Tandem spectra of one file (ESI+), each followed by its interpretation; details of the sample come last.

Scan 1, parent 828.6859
abundant (above 30% of base peak): 828.6831 [precursor]. less abundant (10-30%): 184.0729 [C5H15NO4P+]. low abundance (below 10%): 597.4877 [C32H70O7P+], 645.4728, 724.5314, 727.5867, 769.4801, 769.4999.
ID: [M+H]+ of PC O-40:2, C48H94NO7P (rule-based lipid annotation). RT = 525 s

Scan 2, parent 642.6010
abundant (above 30% of base peak): 341.3062 [C21H41O3+], 607.5688 [C39H75O4+ (H2O + NH3 lost)]. low abundance (below 10%): 355.2903, 369.3451, 625.5903.
ID: diacylglycerol; DG 18:0_18:0; C39H76O5; [M+NH4]+. The spectrum gives chain length, not branching or attachment site. RT = 526 s

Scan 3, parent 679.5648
abundant (above 30% of base peak): 293.2098 [C18H29O3+], 369.3516 [C27H45+]. less abundant (10-30%): 293.2204, 311.2230 [C18H31O4+], 679.5665 [precursor]. low abundance (below 10%): 189.1676, 243.2112 [C18H27+], 370.3544.
ID: Ion formula C45H75O4+; adduct and structure open. Likely class: Steroids and steroid derivatives. Confidence 0.98. RT = 529 s

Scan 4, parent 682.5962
abundant (above 30% of base peak): 682.5962 [precursor]. less abundant (10-30%): 383.3154 [C23H43O4+], 409.3325 [C25H45O4+], 437.3619 [C27H49O4+], 549.4824, 577.5163 [C37H69O4+]. low abundance (below 10%): 411.3506, 439.3792 [C27H51O4+], 465.4007, 493.4362, 495.4326, 521.4507, 605.5314, 665.4653.
ID: Likely formula C41H76O6 ([M+NH4]+, ion C41H80NO6+). Likely class: Glycerolipids. Confidence 0.97. RT = 529 s

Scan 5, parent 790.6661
abundant (above 30% of base peak): 88.1138, 184.0729 [C5H15NO4P+], 730.4311, 772.5486, 773.6416 [C45H90O7P+ (NH3 lost)]. low abundance (below 10%): 185.0765.
ID: Lipid: PC O-37:0 (C45H92NO7P, [M+H]+). RT = 530 s

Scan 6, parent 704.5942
abundant (above 30% of base peak): 369.3519 [C27H45+], 669.5645 [C47H73O2+ (H2O + NH3 lost)]. less abundant (10-30%): 184.0727. low abundance (below 10%): 259.2433 [C19H31+], 301.2183 [C20H29O2+], 367.3401.
ID: Lipid CE 20:5;O (C47H74O3, [M+NH4]+); chains and positions are not fixed. Confidence 0.93. RT = 540 s

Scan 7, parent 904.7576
abundant (above 30% of base peak): 577.5204 [C37H69O4+], 605.4791 [C37H65O6+], 631.4897 [C39H67O6+]. less abundant (10-30%): 184.0745, 293.2126 [C18H29O3+], 887.7324 [C55H99O8+ (NH3 lost)]. low abundance (below 10%): 869.7234.
ID: [M+NH4]+ of C55H98O8. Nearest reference: TG 52:4;O2; the fit is partial. Only the total of carbons and double bonds is known. Class: triacylglycerol. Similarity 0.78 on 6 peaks. RT = 540 s

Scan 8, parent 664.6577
abundant (above 30% of base peak): 278.2853 [C19H36N+], 646.6501 [C43H84NO2+ (H2O lost)]. less abundant (10-30%): 264.2694 [C18H34N+], 628.6473, 664.6616 [precursor]. low abundance (below 10%): 296.2969 [C19H38NO+].
ID: Likely formula C43H85NO3 ([M+H]+, ion C43H86NO3+). Likely class: Sphingolipids. Confidence 0.99. RT = 541 s

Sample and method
Run type: pooled QC
Method: QTOF positive mode
Dataset: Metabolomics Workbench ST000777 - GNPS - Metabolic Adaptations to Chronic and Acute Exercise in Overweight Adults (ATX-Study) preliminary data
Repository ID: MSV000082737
